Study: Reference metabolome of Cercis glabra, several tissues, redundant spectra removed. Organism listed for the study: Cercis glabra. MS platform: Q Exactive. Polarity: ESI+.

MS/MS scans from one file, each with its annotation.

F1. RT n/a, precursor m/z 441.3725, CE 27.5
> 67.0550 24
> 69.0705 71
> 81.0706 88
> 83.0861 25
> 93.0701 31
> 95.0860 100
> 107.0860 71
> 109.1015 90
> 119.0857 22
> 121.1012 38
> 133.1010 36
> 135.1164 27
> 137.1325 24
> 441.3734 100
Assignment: Composition C30H49O2+; not identified further. (p = 0.99).
Peak formulas, by exact mass: m/z 67.0550 C5H7+; m/z 69.0705 C5H9+; m/z 81.0706 C6H9+; m/z 83.0861 C6H11+; m/z 93.0701 C7H9+; m/z 95.0860 C7H11+; m/z 107.0860 C8H11+; m/z 109.1015 C8H13+; m/z 119.0857 C9H11+; m/z 121.1012 C9H13+; m/z 133.1010 C10H13+; m/z 135.1164 C10H15+; m/z 137.1325 C10H17+; m/z 441.3734 C30H49O2+ precursor

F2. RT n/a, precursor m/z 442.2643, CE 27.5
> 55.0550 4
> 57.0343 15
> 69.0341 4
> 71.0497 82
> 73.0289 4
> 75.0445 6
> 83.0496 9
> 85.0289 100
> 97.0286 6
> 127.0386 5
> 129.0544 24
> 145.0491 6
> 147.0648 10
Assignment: Ion C19H40NO10+, likely [M+NH4]+ of C19H36O10; structure open. Likely class: Fatty Acyls. (p = 0.91).
Peak formulas, by exact mass: m/z 55.0550 C4H7+; m/z 57.0343 C3H5O+; m/z 69.0341 C4H5O+; m/z 71.0497 C4H7O+; m/z 73.0289 C3H5O2+; m/z 75.0445 C3H7O2+; m/z 83.0496 C5H7O+; m/z 85.0289 C4H5O2+; m/z 97.0286 C5H5O2+; m/z 127.0386 C6H7O3+; m/z 129.0544 C6H9O3+; m/z 145.0491 C6H9O4+; m/z 147.0648 C6H11O4+

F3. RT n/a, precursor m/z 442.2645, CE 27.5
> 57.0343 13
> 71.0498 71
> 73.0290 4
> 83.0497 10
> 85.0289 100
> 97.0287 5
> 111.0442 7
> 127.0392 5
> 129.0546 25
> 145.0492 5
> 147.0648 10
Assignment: Ion C19H40NO10+, likely [M+NH4]+ of C19H36O10; structure open. Likely class: Fatty Acyls. (p = 0.93).
Peak formulas, by exact mass: m/z 57.0343 C3H5O+; m/z 71.0498 C4H7O+; m/z 73.0290 C3H5O2+; m/z 83.0497 C5H7O+; m/z 85.0289 C4H5O2+; m/z 97.0287 C5H5O2+; m/z 111.0442 C6H7O2+; m/z 127.0392 C6H7O3+; m/z 129.0546 C6H9O3+; m/z 145.0492 C6H9O4+; m/z 147.0648 C6H11O4+

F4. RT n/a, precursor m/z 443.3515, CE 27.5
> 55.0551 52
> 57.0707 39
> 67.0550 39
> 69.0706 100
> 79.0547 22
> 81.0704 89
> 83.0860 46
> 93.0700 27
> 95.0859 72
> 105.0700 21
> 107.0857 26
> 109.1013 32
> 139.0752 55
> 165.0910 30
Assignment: Composition C29H47O3+; not identified further. (p = 0.99).
Peak formulas, by exact mass: m/z 55.0551 C4H7+; m/z 57.0707 C4H9+; m/z 67.0550 C5H7+; m/z 69.0706 C5H9+; m/z 79.0547 C6H7+; m/z 81.0704 C6H9+; m/z 83.0860 C6H11+; m/z 93.0700 C7H9+; m/z 95.0859 C7H11+; m/z 105.0700 C8H9+; m/z 107.0857 C8H11+; m/z 109.1013 C8H13+; m/z 139.0752 C8H11O2+; m/z 165.0910 C10H13O2+

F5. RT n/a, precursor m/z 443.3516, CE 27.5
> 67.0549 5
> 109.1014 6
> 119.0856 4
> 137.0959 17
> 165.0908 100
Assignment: Composition C29H47O3+; not identified further. Likely class: Prenol lipids. (p = 1.00).
Peak formulas, by exact mass: m/z 67.0549 C5H7+; m/z 109.1014 C8H13+; m/z 119.0856 C9H11+; m/z 137.0959 C9H13O+; m/z 165.0908 C10H13O2+

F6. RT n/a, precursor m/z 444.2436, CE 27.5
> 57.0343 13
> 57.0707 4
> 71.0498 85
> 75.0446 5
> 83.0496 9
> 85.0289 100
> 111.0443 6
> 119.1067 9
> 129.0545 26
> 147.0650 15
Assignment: Ion C18H38NO11+, likely [M+NH4]+ of C18H34O11; structure open. Likely class: Organooxygen compounds. (p = 1.00).
Peak formulas, by exact mass: m/z 57.0343 C3H5O+; m/z 57.0707 C4H9+; m/z 71.0498 C4H7O+; m/z 75.0446 C3H7O2+; m/z 83.0496 C5H7O+; m/z 85.0289 C4H5O2+; m/z 111.0443 C6H7O2+; m/z 119.1067 C6H15O2+; m/z 129.0545 C6H9O3+; m/z 147.0650 C6H11O4+

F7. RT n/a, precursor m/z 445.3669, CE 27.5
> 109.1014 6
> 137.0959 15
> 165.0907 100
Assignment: Composition C29H49O3+; not identified further. Likely class: Prenol lipids. (p = 1.00).
Peak formulas, by exact mass: m/z 109.1014 C8H13+; m/z 137.0959 C9H13O+; m/z 165.0907 C10H13O2+

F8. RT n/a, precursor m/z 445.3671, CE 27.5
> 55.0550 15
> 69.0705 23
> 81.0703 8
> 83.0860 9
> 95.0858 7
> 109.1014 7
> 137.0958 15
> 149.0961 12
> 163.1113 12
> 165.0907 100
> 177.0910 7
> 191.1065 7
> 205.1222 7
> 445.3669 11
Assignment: Level 3: related to the [M+H]+ ion of alpha-TOCHOPHERYL ACETATE, CC(=O)Oc1c(C)c(C)c2c(c1C)CCC(C)(CCCC(C)CCCC(C)CCCC(C)C)O2, with -C2H4 (-28.0313 Da). Likely C29H48O3, observed as [M+H]+. Most simply C2H4 fewer (chain two carbons shorter), position undetermined. The formula is firmer than the structure.
Peak formulas, by exact mass: m/z 55.0550 C4H7+; m/z 69.0705 C5H9+; m/z 81.0703 C6H9+; m/z 83.0860 C6H11+; m/z 95.0858 C7H11+; m/z 109.1014 C8H13+; m/z 137.0958 C9H13O+; m/z 149.0961 C10H13O+; m/z 165.0907 C10H13O2+; m/z 445.3669 C29H49O3+ precursor
